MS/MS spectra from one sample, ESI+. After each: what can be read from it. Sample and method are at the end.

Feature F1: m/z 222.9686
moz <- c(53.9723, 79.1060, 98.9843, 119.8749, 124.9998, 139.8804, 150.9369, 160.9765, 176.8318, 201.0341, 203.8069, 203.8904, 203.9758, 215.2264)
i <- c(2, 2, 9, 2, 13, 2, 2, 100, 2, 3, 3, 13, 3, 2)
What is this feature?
Ion formula C4H10Cl2O4P+; adduct and structure open. May be an in-source fragment. Estimated probability 0.95. Retention 17.9 min.

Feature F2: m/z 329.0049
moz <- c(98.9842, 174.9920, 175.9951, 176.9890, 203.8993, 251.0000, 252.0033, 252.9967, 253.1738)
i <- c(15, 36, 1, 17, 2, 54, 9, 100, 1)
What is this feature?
Not annotated. Retention 18.2 min.

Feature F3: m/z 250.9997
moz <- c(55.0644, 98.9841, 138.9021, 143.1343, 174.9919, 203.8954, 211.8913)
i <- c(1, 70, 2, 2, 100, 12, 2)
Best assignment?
Ion formula C6H14Cl2O4P+; adduct and structure open. May be an in-source fragment. Estimated probability 0.96. Retention 18.5 min.

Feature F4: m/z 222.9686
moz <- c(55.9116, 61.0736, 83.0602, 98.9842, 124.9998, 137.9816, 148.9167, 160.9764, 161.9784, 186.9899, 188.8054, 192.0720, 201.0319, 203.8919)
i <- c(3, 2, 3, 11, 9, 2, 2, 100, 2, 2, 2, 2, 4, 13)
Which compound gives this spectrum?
Ion formula C4H10Cl2O4P+; adduct and structure open. May be an in-source fragment. Estimated probability 0.98. Retention 18.6 min.

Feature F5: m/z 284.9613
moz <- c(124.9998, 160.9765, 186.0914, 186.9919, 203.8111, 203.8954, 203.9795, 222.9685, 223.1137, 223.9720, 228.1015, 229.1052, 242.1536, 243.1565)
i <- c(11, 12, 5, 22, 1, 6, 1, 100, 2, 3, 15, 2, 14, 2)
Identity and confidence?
[M+H]+ of Tris(2-chloroethyl) phosphate (C6H12Cl3O4P); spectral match. O(CCCl)P(=O)(OCCCl)OCCCl. Class: Organic acids and derivatives / Organic phosphoric acids and derivatives. Retention 18.7 min.

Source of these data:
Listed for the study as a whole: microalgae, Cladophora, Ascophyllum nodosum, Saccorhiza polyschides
MS platform: LTQ Orbitrap
This injection: material: microalgal culture extract; extract: ethyl acetate; strain: CCAP 211-21A
Study: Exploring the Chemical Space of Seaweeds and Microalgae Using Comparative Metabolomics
